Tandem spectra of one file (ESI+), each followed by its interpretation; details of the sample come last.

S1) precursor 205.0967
intense at m/z 188.0689 [C11H10NO2+ loss of NH3].
moderate at m/z 146.0563 159.0918 [C10H11N2+ loss of CH2O2] 189.0751 205.0981 [precursor].
faint at m/z 118.0746 118.9414 121.0324 132.0772 144.0808 [C10H10N+ loss of CH3NO2] 147.0623 159.0514 170.0604 [C11H8NO+ loss of H2O + NH3].
Neutral formula C11H12N2O2 ([M+H]+); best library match Tryptophan, SMILES [nH]1cc(CC(N)C(=O)O)c2ccccc12. The spectrum does not separate it from O=C(O)CNCc1c[nH]c2ccccc12. Class: Organoheterocyclic compounds > Indoles and derivatives. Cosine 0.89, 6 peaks. Elutes at 83 s.

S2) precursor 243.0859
intense at m/z 140.0461 155.0683 [C8H11O3+ loss of C3H4O3] 165.0524 [C9H9O3+ loss of C2H6O3] 181.0472 [C9H9O4+ loss of C2H6O2] 193.0463 225.0732 [C11H13O5+ loss of H2O] 243.0844 [precursor].
moderate at m/z 137.0529 151.1011 173.0757 180.0435 195.0622 [C10H11O4+ loss of CH4O2] 197.0788 [C10H13O4+ loss of CH2O2] 207.0633 [C11H11O4+ loss of 2 H2O].
Composition C11H15O6+; not identified further. Elutes at 116 s.
Ranked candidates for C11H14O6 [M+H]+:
  2,3-dihydroxy-1-(4-hydroxy-3,5-dimethoxyphenyl)propan-1-one, COc1cc(C(=O)C(O)CO)cc(OC)c1O 0.36
  COc1cc(C(=O)C(O)CO)cc(CO)c1O 0.07
  6Beta-Hydroxygenipin, COC(=O)C1=COC(O)C2C(CO)=CC(O)C12 0.06
  something else 0.51

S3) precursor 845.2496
intense at m/z 291.0864 [C15H15O6+].
moderate at m/z 139.0350 292.0901 423.1295.
faint at m/z 123.0413 165.0516 223.0927 293.0921 424.1328.
Composition C40H45O20+; not identified further. Likely class: Flavonoids. Elutes at 126 s.
Ranked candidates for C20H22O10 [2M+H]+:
  Oc1ccc(C2Oc3cc(OC4OCC(O)C(O)C4O)cc(O)c3CC2O)cc1O 0.30
  OCC1OC(Oc2cc(O)c3c(c2)OC(c2ccc(O)c(O)c2)C(O)C3)C(O)C1O 0.08
  something else 0.62

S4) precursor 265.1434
intense at m/z 201.1260 [C14H17O+ loss of CH2O2 + H2O] 203.1075 [C13H15O2+ loss of C2H6O2] 229.1222 [C15H17O2+ loss of 2 H2O] 247.1323 [C15H19O3+ loss of H2O] 265.1419 [precursor].
moderate at m/z 109.0612 135.0786 [C9H11O+] 159.0781 [C11H11O+] 159.1160 [C12H15+] 161.0946 [C11H13O+] 175.0753 [C11H11O2+ loss of C4H10O2] 187.1104 [C13H15O+ loss of C2H6O3] 217.1170 219.1352 [C14H19O2+ loss of CH2O2].
Composition C15H21O4+; not identified further. Elutes at 130 s.

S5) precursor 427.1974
intense at m/z 265.1421 [C15H21O4+].
moderate at m/z 135.0811 [C9H11O+] 165.0920 [C10H13O2+] 187.1103 [C13H15O+] 201.1271 [C14H17O+] 203.1051 [C13H15O2+] 217.1186 219.1386 [C14H19O2+] 247.1312 [C15H19O3+] 266.1486.
faint at m/z 161.0920 175.0691 193.0837 [C11H13O3+] 229.1216 [C15H17O2+].
Likely formula C21H30O9 ([M+H]+, ion C21H31O9+). Elutes at 130 s.

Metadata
Source: Homo sapiens
Acquired on: maXis
Study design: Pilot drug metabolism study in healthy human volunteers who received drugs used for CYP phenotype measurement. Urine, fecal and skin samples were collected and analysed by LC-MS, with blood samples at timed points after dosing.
Clinical group: healthy
Material: skin
Dataset: DrugMetabolism
